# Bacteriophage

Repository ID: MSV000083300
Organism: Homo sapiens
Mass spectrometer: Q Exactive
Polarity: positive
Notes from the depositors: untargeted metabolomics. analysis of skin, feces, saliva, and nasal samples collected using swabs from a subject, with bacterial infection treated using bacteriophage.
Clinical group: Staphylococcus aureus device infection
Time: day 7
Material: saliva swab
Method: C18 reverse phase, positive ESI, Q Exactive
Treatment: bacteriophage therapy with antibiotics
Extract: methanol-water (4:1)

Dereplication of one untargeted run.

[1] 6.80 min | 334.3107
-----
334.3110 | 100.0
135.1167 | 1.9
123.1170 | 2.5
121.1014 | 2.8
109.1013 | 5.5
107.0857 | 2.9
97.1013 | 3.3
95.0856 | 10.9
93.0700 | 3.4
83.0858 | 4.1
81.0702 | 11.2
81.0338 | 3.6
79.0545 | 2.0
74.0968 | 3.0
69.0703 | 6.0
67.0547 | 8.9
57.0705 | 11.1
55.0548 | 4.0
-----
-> Ion formula C22H40NO+; adduct and structure open. Confidence 1.00.
Fragment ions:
  334.3110 C22H40NO+ precursor
  135.1167 C10H15+
  123.1170 C9H15+
  121.1014 C9H13+
  109.1013 C8H13+
  107.0857 C8H11+
  97.1013 C7H13+
  95.0856 C7H11+
  93.0700 C7H9+
  83.0858 C6H11+
  81.0702 C6H9+
  81.0338 C5H5O+
  79.0545 C6H7+
  74.0968 C4H12N+
  69.0703 C5H9+
  67.0547 C5H7+
  57.0705 C4H9+
  55.0548 C4H7+

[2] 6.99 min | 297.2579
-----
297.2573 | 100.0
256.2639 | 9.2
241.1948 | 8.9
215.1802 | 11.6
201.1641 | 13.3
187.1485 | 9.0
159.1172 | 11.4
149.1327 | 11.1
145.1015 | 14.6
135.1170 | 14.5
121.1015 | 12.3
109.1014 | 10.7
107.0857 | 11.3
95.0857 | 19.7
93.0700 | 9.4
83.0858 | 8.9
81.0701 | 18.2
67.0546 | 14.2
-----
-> Ion formula C22H33+; adduct and structure open. Confidence 0.91.
Fragment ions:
  297.2573 C22H33+ precursor
  241.1948 C18H25+ loss of C4H8
  215.1802 C16H23+ loss of C6H10
  201.1641 C15H21+ loss of C7H12
  187.1485 C14H19+
  159.1172 C12H15+
  149.1327 C11H17+
  145.1015 C11H13+
  135.1170 C10H15+
  121.1015 C9H13+
  109.1014 C8H13+
  107.0857 C8H11+
  95.0857 C7H11+
  93.0700 C7H9+
  83.0858 C6H11+
  81.0701 C6H9+
  67.0546 C5H7+

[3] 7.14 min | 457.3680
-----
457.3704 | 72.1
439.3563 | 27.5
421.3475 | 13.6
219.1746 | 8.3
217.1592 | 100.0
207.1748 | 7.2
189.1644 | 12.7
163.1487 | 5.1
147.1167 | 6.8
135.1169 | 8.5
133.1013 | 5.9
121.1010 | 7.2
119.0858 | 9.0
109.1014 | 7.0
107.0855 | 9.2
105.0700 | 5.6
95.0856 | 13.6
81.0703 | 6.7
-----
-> Level 3: related to the [M+H-H2O]+ ion of Protopanaxadiol, CC(C)=CCCC(C)(O)C1CCC2(C)C1C(O)CC1C3(C)CCC(O)C(C)(C)C3CCC12C, with +O -H2 (+13.9793 Da). That gives C30H49O3+. The formula is firmer than the structure.
Fragment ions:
  457.3704 C30H49O3+ precursor
  439.3563 C30H47O2+ loss of H2O
  421.3475 C30H45O+ loss of 2 H2O
  219.1746 C15H23O+
  217.1592 C15H21O+
  207.1748 C14H23O+
  189.1644 C14H21+
  163.1487 C12H19+
  147.1167 C11H15+
  135.1169 C10H15+
  133.1013 C10H13+
  121.1010 C9H13+
  119.0858 C9H11+
  109.1014 C8H13+
  107.0855 C8H11+
  105.0700 C8H9+
  95.0856 C7H11+
  81.0703 C6H9+

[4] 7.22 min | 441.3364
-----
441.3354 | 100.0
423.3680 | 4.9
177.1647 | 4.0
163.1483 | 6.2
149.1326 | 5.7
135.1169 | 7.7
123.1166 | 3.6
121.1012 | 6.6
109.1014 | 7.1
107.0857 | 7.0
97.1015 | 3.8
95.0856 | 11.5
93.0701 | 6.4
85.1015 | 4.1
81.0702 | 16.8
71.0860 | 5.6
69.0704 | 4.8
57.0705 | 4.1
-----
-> Level 3: related to the [M+H-H2O]+ ion of Katonic acid, CC1(C(=O)O)CCC2(C)CCC3(C)C(=CCC4C5(C)CCC(O)C(C)(C)C5CCC43C)C2C1, with +O -CH2 (+1.9793 Da). Ion formula C29H45O3+. The formula is firmer than the structure.
Fragment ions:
  441.3354 C29H45O3+ precursor
  177.1647 C13H21+
  163.1483 C12H19+
  149.1326 C11H17+
  135.1169 C10H15+
  123.1166 C9H15+
  121.1012 C9H13+
  109.1014 C8H13+
  107.0857 C8H11+
  97.1015 C7H13+
  95.0856 C7H11+
  93.0701 C7H9+
  81.0702 C6H9+
  69.0704 C5H9+
  57.0705 C4H9+

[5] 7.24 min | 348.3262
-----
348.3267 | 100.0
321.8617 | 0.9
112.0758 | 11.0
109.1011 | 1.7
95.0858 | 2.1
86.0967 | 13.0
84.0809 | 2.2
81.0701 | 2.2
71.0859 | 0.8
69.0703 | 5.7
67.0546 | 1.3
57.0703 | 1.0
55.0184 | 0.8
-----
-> Ion formula C23H42NO+; adduct and structure open. Confidence 1.00.
Fragment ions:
  348.3267 C23H42NO+ precursor
  112.0758 C6H10NO+
  109.1011 C8H13+
  95.0858 C7H11+
  86.0967 C5H12N+
  84.0809 C5H10N+
  81.0701 C6H9+
  71.0859 C5H11+
  69.0703 C5H9+
  67.0546 C5H7+
  57.0703 C4H9+
  55.0184 C3H3O+

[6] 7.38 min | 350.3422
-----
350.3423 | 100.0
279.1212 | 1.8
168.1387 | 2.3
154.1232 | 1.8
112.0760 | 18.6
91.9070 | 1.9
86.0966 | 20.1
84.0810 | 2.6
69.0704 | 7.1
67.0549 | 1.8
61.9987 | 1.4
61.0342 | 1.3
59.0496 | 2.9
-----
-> C23H44NO+; most likely C23H43NO as [M+H]+. No structure assigned. Class: Piperidines. Confidence 0.88.
Fragment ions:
  350.3423 C23H44NO+ precursor
  168.1387 C10H18NO+
  154.1232 C9H16NO+
  112.0760 C6H10NO+
  86.0966 C5H12N+
  84.0810 C5H10N+
  69.0704 C5H9+
  67.0549 C5H7+
  59.0496 C3H7O+
